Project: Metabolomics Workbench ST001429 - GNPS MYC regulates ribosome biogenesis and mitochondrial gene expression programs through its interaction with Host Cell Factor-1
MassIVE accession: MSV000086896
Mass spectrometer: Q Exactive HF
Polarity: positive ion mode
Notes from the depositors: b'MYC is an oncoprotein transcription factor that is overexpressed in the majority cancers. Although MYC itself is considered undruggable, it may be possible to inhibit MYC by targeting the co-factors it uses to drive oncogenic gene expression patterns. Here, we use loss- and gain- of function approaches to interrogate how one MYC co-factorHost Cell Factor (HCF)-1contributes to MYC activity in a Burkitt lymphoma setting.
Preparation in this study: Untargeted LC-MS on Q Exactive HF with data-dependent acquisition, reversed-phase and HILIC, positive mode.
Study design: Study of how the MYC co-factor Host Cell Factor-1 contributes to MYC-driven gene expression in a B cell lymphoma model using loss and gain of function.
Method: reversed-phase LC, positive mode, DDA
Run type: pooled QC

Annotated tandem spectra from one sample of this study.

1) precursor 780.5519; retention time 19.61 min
55.0544  532 <C4H7+> | 67.0544  928 <C5H7+> | 69.0701  2113 <C5H9+> | 71.0729  941
81.0699  1349 <C6H9+> | 83.0855  1247 <C6H11+> | 86.0965  6093 <C5H12N+> | 95.0858  1288 <C7H11+>
97.1017  735 <C7H13+> | 109.1014  800 <C8H13+> | 121.1007  608 <C9H13+> | 123.8733  435
125.0004  1036 | 135.1166  859 <C10H15+> | 146.9819  9999 <C2H5NaO4P+> | 184.0733  7817
300.9136  499 | 303.9072  503 | 416.5092  558 | 476.7677  515
575.5038  1121 <C37H67O4+> | 597.4853  6406 | 603.7747  535 | 634.9529  547
721.4808  4231 | 746.9548  551 | 780.5511  3982 <precursor>
Annotation: Likely formula C42H80NO8P ([M+Na]+, ion C42H80NNaO8P+). Class: Glycerophospholipids. (p = 0.96)

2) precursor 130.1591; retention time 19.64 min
57.0702  1994 <C4H9+> | 74.0966  2220 <C4H12N+> | 125.0063  221 | 130.1592  9999 <precursor>
Annotation: The ion is C8H20N+. (p = 1.00)

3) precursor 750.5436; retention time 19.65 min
57.0339  2462 <C3H5O+> | 57.0703  5092 <C4H9+> | 67.0543  570 <C5H7+> | 71.0856  5029 <C5H11+>
81.0699  1009 <C6H9+> | 85.1014  2345 <C6H13+> | 95.0855  620 <C7H11+> | 109.1010  491 <C8H13+>
113.8587  510 | 136.0050  506 | 153.8598  514 | 157.0659  518
181.9886  521 | 184.0734  4770 <C5H15NO4P+> | 185.0764  765 | 240.0376  635
303.9164  666 | 387.2915  2839 <C28H37N+•> | 609.5257  9999 <C41H69O3+>
Annotation: The ion is C43H77NO7P+. Class: Glycerophospholipids. (p = 0.93)

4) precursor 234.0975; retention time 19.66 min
73.0285  9999 <C3H5O2+> | 188.0920  5912 <C8H14NO4+> | 234.0975  5239 <precursor>
Annotation: The ion is C9H16NO6+. (p = 0.99).
Structure candidates for C9H15NO6 [M+H]+, most likely first: 42% 2-[bis(2-formyloxyethyl)amino]ethyl formate, O=COCCN(CCOC=O)CCOC=O; 5% 3-[bis(2-formyloxyethyl)amino]propanoic acid, O=COCCN(CCOC=O)CCC(=O)O; 4% 3-[bis(2-carboxyethyl)amino]propanoic acid, O=C(O)CCN(CCC(=O)O)CCC(=O)O; 49% other

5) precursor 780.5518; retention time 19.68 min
55.0544  825 <C4H7+> | 67.0544  922 <C5H7+> | 69.0698  1954 <C5H9+> | 71.0730  1251
81.0699  1388 <C6H9+> | 83.0855  1334 <C6H11+> | 86.0965  7465 <C5H12N+> | 95.0854  1753 <C7H11+>
125.0002  601 | 135.1163  713 <C10H15+> | 146.9821  9999 <C2H5NaO4P+> | 184.0733  9145
270.9264  624 | 300.0469  600 | 303.9073  788 | 575.5037  977 <C37H67O4+>
597.4850  6083 | 721.4797  3867 <C39H71NaO8P+> | 780.5461  3044 <precursor>
Annotation: The ion is C42H80NNaO8P+. Class: Glycerophospholipids. (p = 0.99)
